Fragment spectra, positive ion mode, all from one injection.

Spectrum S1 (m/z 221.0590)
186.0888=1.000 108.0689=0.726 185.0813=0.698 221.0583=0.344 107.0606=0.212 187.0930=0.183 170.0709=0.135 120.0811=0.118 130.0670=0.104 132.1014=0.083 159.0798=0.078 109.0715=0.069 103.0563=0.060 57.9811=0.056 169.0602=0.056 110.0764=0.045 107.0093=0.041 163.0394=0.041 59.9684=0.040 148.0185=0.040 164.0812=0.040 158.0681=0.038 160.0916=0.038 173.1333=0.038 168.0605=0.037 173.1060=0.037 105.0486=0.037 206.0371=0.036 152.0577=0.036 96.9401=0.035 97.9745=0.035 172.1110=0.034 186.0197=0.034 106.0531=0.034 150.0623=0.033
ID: Ion C10H10ClN4+, likely [M+H]+ of C10H9ClN4; structure open. Confidence 0.92. Eluted at 0.6 min.
Fragment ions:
- 221.0583 = precursor
- 185.0813 = C10H9N4+ loss of HCl
- 170.0709 = C10H8N3+ loss of H2ClN
- 130.0670 = C9H8N+ loss of CH2ClN3
- 120.0811 = C8H10N+
- 107.0606 = C6H7N2+
Structure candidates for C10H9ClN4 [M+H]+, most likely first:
- 4-N-(6-chloropyridazin-3-yl)benzene-1,4-diamine, Nc1ccc(Nc2ccc(Cl)nn2)cc1 (0.28)
- 4-N-(5-chloropyrimidin-2-yl)benzene-1,4-diamine, Nc1ccc(Nc2ncc(Cl)cn2)cc1 (0.04)
- Nc1ccc(Nc2nccc(Cl)n2)cc1 (in silico) (0.03)
- other (0.65)

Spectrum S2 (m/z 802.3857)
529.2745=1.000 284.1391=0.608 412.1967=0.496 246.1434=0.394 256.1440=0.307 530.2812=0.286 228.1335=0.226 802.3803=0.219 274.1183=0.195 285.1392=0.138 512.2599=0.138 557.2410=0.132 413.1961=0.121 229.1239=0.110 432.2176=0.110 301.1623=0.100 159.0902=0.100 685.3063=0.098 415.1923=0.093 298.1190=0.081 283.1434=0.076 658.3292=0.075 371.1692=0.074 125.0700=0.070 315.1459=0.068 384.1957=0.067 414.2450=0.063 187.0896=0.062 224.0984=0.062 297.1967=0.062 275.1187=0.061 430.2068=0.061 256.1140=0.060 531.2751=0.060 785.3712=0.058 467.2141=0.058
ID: Ion C40H52N9O9+, likely [M+H]+ of C40H51N9O9; structure open. Class: Carboxylic acids and derivatives. Confidence 0.91. Eluted at 5.3 min.
Fragment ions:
- 802.3803 = precursor
- 785.3712 = C40H49N8O9+ loss of NH3
- 256.1440 = C15H18N3O+
- 159.0902 = C10H11N2+
- 125.0700 = C6H9N2O+
Structure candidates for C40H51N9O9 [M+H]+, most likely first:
- CC(C)C(NC(=O)C(CCC(N)=O)NC(=O)C(Cc1c[nH]c2ccccc12)NC(=O)C1CCCN1C(=O)C(Cc1c[nH]c2ccccc12)NC(=O)C(N)CO)C(=O)O (in silico) (0.18)
- other (0.82)

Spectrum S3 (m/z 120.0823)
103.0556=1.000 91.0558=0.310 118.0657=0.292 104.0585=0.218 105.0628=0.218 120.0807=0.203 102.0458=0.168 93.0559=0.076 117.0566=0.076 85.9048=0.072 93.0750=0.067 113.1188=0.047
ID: The ion is C8H10N+. Confidence 1.00. Eluted at 0.5 min.
Fragment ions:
- 120.0807 = precursor
- 103.0556 = C8H7+ loss of NH3
- 91.0558 = C7H7+ loss of CH3N

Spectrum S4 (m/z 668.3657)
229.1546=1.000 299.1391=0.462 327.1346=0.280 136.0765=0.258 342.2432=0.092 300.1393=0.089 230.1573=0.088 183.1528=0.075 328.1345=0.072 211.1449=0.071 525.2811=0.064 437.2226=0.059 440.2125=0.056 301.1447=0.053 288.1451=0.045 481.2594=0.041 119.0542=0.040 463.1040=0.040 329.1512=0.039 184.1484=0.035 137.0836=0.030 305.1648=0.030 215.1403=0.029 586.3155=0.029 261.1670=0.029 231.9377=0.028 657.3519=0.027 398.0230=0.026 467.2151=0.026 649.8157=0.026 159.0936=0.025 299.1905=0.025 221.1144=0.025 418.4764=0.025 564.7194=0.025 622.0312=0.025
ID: Ion C35H50N5O8+, likely [M+H]+ of C35H49N5O8; structure open. Class: Polypeptides. Confidence 0.93. Eluted at 5.0 min.
Fragment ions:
- 440.2125 = C19H30N5O7+
- 437.2226 = C24H29N4O4+
- 342.2432 = C22H32NO2+
- 328.1345 = C22H18NO2+
- 299.1391 = C17H19N2O3+
- 229.1546 = C11H21N2O3+
- 211.1449 = C11H19N2O2+
- 136.0765 = C8H10NO+

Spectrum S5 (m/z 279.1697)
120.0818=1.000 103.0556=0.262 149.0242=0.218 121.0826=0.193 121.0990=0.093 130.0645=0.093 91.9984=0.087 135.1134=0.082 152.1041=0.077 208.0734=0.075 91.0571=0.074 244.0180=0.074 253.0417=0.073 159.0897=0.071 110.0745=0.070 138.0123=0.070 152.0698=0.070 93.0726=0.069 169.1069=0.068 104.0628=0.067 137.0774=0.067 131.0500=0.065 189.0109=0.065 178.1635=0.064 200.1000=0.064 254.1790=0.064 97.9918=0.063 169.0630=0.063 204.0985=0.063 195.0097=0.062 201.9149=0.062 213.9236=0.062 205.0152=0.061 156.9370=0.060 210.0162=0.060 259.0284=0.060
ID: The ion is C15H23N2O3+. Class: Carboxylic acids and derivatives. Confidence 0.97. Eluted at 3.5 min.
Fragment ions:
- 169.0630 = C12H9O+
- 152.0698 = C8H10NO2+
- 149.0242 = C8H5O3+
- 135.1134 = C5H15N2O2+
- 131.0500 = C9H7O+
- 130.0645 = C9H8N+
- 121.0990 = C4H13N2O2+
- 120.0818 = C8H10N+
- 103.0556 = C8H7+

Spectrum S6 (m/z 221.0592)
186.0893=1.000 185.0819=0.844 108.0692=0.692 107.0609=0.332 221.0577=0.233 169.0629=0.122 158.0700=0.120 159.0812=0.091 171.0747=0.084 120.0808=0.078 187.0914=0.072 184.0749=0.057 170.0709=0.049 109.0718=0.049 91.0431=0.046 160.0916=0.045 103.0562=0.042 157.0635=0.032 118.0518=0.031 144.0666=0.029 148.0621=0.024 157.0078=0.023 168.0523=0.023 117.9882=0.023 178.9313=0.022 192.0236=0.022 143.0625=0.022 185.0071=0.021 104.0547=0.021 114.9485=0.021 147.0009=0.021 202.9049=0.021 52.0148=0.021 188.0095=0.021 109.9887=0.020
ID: Ion C10H10ClN4+, likely [M+H]+ of C10H9ClN4; structure open. Confidence 0.93. Eluted at 0.8 min.
Fragment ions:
- 221.0577 = precursor
- 185.0819 = C10H9N4+ loss of HCl
- 170.0709 = C10H8N3+ loss of H2ClN
- 158.0700 = C9H8N3+ loss of CH2ClN
- 120.0808 = C8H10N+
- 107.0609 = C6H7N2+
- 103.0562 = C8H7+
Structure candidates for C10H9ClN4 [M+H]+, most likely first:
- 4-N-(6-chloropyridazin-3-yl)benzene-1,4-diamine, Nc1ccc(Nc2ccc(Cl)nn2)cc1 (0.29)
- 4-N-(5-chloropyrimidin-2-yl)benzene-1,4-diamine, Nc1ccc(Nc2ncc(Cl)cn2)cc1 (0.04)
- Nc1ccc(Nc2nccc(Cl)n2)cc1 (in silico) (0.03)
- other (0.64)

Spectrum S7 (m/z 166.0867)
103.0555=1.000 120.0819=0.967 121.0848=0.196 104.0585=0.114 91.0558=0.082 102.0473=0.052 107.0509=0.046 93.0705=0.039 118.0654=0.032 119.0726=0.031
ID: Phenylalanine, NC(Cc1ccccc1)C(=O)O; C9H11NO2, [M+H]+. No standard was run. Class: Carboxylic acids and derivatives. Confidence 0.92. Eluted at 0.6 min.
Fragment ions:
- 120.0819 = C8H10N+ phenylalanine immonium
- 107.0509 = C7H7O+ loss of C2H5NO
- 103.0555 = C8H7+ loss of CH5NO2
- 91.0558 = C7H7+ benzyl/tropylium
Structure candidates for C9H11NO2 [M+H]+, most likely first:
- Phenylalanine, NC(Cc1ccccc1)C(=O)O (0.92)
- other (0.08)

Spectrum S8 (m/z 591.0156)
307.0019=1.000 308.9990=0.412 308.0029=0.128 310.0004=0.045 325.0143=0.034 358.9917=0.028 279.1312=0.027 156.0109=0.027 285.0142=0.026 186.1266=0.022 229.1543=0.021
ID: The ion is C20H18Cl2N8NaO4S2+. Class: Benzene and substituted derivatives. Confidence 0.97. Eluted at 3.6 min.

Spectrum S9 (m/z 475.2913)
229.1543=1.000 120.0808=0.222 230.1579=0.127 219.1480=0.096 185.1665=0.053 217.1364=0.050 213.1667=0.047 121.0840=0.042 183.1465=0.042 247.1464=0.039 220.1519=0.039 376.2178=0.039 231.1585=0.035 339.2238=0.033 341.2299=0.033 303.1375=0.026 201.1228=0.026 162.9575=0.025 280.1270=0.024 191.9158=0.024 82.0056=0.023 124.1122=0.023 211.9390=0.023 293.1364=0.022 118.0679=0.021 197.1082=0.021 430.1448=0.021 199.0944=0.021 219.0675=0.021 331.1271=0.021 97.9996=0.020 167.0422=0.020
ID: Ion C25H39N4O5+, likely [M+H]+ of C25H38N4O5; structure open. Confidence 0.95. Eluted at 4.6 min.
Fragment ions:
- 229.1543 = C11H21N2O3+
- 219.1480 = C13H19N2O+
- 185.1665 = C10H21N2O+
- 120.0808 = C8H10N+
Structure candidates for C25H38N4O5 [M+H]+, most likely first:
- CCC(C)C(NC(=O)C1CCCN1C(=O)C(Cc1ccccc1)NC(=O)C(N)C(C)C)C(=O)O (in silico) (0.12)
- CC(C)CC(NC(=O)C1CCCN1C(=O)C(Cc1ccccc1)NC(=O)C(N)C(C)C)C(=O)O (in silico) (0.05)
- other (0.83)

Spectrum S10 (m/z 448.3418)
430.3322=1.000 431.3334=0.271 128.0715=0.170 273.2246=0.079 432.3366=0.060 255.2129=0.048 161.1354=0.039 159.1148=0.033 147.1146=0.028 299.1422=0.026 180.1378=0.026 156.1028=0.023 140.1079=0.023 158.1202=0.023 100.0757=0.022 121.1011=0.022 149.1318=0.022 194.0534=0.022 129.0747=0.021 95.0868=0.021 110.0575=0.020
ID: The ion is C27H46NO4+. Class: Steroids and steroid derivatives. Confidence 1.00. Eluted at 5.5 min.
Fragment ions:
- 430.3322 = C27H44NO3+ loss of H2O
- 273.2246 = C19H29O+
- 255.2129 = C19H27+
- 128.0715 = C6H10NO2+

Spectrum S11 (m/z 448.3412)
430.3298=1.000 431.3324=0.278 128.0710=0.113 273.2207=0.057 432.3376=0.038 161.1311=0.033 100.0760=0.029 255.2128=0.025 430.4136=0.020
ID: The ion is C27H46NO4+. Confidence 1.00. Eluted at 5.3 min.
Fragment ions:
- 430.3298 = C27H44NO3+ loss of H2O
- 273.2207 = C19H29O+
- 128.0710 = C6H10NO2+

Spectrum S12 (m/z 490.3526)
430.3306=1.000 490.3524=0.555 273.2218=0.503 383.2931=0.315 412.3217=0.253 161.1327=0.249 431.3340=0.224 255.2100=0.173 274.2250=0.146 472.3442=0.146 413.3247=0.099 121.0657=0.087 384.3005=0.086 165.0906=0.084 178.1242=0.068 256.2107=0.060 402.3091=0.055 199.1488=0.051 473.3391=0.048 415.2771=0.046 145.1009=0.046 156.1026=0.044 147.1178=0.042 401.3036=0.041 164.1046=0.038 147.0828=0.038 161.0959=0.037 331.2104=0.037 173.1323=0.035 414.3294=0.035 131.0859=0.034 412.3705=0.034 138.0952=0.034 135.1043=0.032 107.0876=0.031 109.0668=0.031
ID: Ion C29H48NO5+, likely [M+H]+ of C29H47NO5; structure open. Class: Steroids and steroid derivatives. Confidence 0.93. Eluted at 6.2 min.
Fragment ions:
- 490.3524 = precursor
- 472.3442 = C29H46NO4+ loss of H2O
- 430.3306 = C27H44NO3+ loss of C2H4O2
- 412.3217 = C27H42NO2+ loss of C2H6O3
- 401.3036 = C26H41O3+ loss of C3H7NO2
- 383.2931 = C26H39O2+
- 273.2218 = C19H29O+
- 255.2100 = C19H27+
- 199.1488 = C15H19+
- 178.1242 = C11H16NO+
- 165.0906 = C10H13O2+
- 161.1327 = C12H17+
- 156.1026 = C8H14NO2+
- 147.1178 = C11H15+
- 145.1009 = C11H13+
- 121.0657 = C8H9O+
Structure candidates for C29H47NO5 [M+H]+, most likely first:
- CC(=O)OC1CC(CO)CNC12OC1CC3C4CCC5CC(O)CCC5(C)C4CCC3(C)C1C2C (in silico) (0.15)
- CC(=O)OC1CCC2(C)C(CCC3C2CCC2(C)C3CC3OC4(NCC(CO)CC4O)C(C)C32)C1 (in silico) (0.03)
- other (0.82)

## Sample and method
Species: Homo sapiens
MS platform: maXis
Study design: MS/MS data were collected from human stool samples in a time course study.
Method: maXis instrument, MS/MS
Material: stool
Dataset: Human Stool Study from Human Stool
Tags: Human, Time Course, Stool
